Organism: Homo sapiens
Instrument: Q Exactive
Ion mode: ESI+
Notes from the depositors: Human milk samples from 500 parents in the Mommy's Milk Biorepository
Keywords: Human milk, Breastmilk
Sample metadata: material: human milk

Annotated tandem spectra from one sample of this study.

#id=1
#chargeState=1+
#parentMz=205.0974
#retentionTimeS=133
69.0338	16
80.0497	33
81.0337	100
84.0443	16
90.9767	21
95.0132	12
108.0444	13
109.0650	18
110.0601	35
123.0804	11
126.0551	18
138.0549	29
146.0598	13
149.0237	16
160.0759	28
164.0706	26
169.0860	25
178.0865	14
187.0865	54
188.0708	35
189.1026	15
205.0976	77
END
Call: Ion C11H13N2O2+, likely [M+H]+ of C11H12N2O2; structure open. Estimated probability 0.72.
Assigned peaks: 205.0976 C11H13N2O2+ precursor; 188.0708 C11H10NO2+ (loss of NH3); 187.0865 C11H11N2O+ (loss of H2O); 178.0865 C10H12NO2+ (loss of HCN); 164.0706 C9H10NO2+ (loss of C2H3N); 160.0759 C10H10NO+ (loss of CH3NO); 146.0598 C9H8NO+ (loss of C2H5NO); 138.0549 C7H8NO2+ (loss of C4H5N); 126.0551 C6H8NO2+ (loss of C5H5N); 123.0804 C8H11O+ (loss of C3H2N2O); 110.0601 C6H8NO+ (loss of C5H5NO); 109.0650 C7H9O+ (loss of C4H4N2O); 108.0444 C6H6NO+ (loss of C5H7NO); 95.0132 C5H3O2+; 84.0443 C4H6NO+; 81.0337 C5H5O+; 80.0497 C5H6N+; 69.0338 C4H5O+

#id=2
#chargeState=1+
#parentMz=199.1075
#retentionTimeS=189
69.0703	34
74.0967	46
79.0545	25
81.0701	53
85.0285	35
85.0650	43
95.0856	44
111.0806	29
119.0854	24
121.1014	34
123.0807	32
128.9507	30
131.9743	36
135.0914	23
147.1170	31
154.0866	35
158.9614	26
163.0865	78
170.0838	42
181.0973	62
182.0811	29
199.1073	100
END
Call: Ion formula probably C9H15N2O3+. Estimated probability 0.68.
Structure candidates for C9H14N2O3 [M+H]+, most likely first: Metharbital, CCC1(CC)C(=O)NC(=O)N(C)C1=O: 16%; other: 84%
Assigned peaks: 199.1073 C9H15N2O3+ precursor; 182.0811 C9H12NO3+ (loss of NH3); 181.0973 C9H13N2O2+ (loss of H2O); 163.0865 C9H11N2O+ (loss of 2 H2O); 154.0866 C8H12NO2+ (loss of CH3NO); 135.0914 C8H11N2+ (loss of CH2O2 + H2O); 123.0807 C8H11O+ (loss of CH4N2O2); 111.0806 C7H11O+ (loss of C2H4N2O2); 95.0856 C7H11+; 85.0650 C5H9O+; 85.0285 C4H5O2+; 81.0701 C6H9+; 79.0545 C6H7+; 74.0967 C4H12N+; 69.0703 C5H9+

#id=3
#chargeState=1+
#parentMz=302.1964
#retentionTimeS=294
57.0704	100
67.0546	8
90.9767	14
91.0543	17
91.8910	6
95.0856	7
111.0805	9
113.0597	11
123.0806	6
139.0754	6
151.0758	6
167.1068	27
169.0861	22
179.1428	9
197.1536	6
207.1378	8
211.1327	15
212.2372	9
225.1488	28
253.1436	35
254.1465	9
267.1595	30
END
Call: Ion C15H28NO5+, likely [M+NH4]+ of C15H24O5; structure open. Estimated probability 0.97.
Assigned peaks: 267.1595 C15H23O4+ (loss of H2O + NH3); 253.1436 C14H21O4+ (loss of CH7NO); 225.1488 C13H21O3+ (loss of C2H7NO2); 211.1327 C12H19O3+ (loss of C3H9NO2); 207.1378 C13H19O2+ (loss of C2H9NO3); 197.1536 C12H21O2+; 179.1428 C12H19O+; 169.0861 C9H13O3+; 167.1068 C10H15O2+; 151.0758 C9H11O2+; 139.0754 C8H11O2+; 123.0806 C8H11O+; 113.0597 C6H9O2+; 111.0805 C7H11O+; 95.0856 C7H11+; 91.0543 C7H7+; 67.0546 C5H7+; 57.0704 C4H9+

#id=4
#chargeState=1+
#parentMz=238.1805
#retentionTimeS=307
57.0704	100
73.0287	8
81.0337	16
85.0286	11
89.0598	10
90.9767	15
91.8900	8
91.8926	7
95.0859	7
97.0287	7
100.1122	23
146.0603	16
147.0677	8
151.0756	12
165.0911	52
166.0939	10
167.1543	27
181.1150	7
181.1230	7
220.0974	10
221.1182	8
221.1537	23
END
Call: Ion formula C14H24NO2+; adduct and structure open. Estimated probability 1.00.
Assigned peaks: 221.1537 C14H21O2+ (loss of NH3); 181.1230 C11H17O2+ (loss of C3H7N); 165.0911 C10H13O2+ (loss of C4H11N); 151.0756 C9H11O2+ (loss of C5H13N); 97.0287 C5H5O2+; 95.0859 C7H11+; 85.0286 C4H5O2+; 81.0337 C5H5O+; 73.0287 C3H5O2+; 57.0704 C4H9+

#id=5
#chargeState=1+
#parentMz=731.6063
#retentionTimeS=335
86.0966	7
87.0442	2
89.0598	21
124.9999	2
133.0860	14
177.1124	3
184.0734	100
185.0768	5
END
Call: Lipid: SM 36:1;O2 (C41H83N2O6P, [M+H]+).
Assigned peaks: 184.0734 C5H15NO4P+; 86.0966 C5H12N+

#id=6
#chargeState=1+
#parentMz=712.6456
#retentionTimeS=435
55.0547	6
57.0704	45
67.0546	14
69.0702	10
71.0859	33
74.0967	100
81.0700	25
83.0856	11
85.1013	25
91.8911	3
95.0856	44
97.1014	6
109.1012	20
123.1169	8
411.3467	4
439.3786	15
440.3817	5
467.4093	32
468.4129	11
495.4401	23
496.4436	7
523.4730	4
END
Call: Ion formula C43H86NO6+; adduct and structure open. Estimated probability 1.00.
Assigned peaks: 495.4401 C31H59O4+; 467.4093 C29H55O4+; 439.3786 C27H51O4+; 123.1169 C9H15+; 109.1012 C8H13+; 97.1014 C7H13+; 95.0856 C7H11+; 85.1013 C6H13+; 83.0856 C6H11+; 81.0700 C6H9+; 71.0859 C5H11+; 69.0702 C5H9+; 67.0546 C5H7+; 57.0704 C4H9+; 55.0547 C4H7+

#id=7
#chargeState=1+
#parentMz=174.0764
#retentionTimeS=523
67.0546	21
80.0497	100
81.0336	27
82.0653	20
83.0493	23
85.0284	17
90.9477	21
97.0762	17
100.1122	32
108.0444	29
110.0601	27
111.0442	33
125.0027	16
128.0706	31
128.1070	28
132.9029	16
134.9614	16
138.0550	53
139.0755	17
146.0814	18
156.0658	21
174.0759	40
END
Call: Ion formula C7H12NO4+; adduct and structure open. Estimated probability 0.98.
Assigned peaks: 174.0759 C7H12NO4+ precursor; 156.0658 C7H10NO3+ (loss of H2O); 146.0814 C6H12NO3+ (loss of CO); 138.0550 C7H8NO2+ (loss of 2 H2O); 128.0706 C6H10NO2+ (loss of CH2O2); 111.0442 C6H7O2+ (loss of CH5NO2); 110.0601 C6H8NO+ (loss of CH2O2 + H2O); 108.0444 C6H6NO+ (loss of CH6O3); 85.0284 C4H5O2+ (loss of C3H7NO2); 83.0493 C5H7O+ (loss of C2H5NO3); 82.0653 C5H8N+ (loss of C2H4O4); 81.0336 C5H5O+ (loss of C2H7NO3); 80.0497 C5H6N+ (loss of C2H6O4); 67.0546 C5H7+
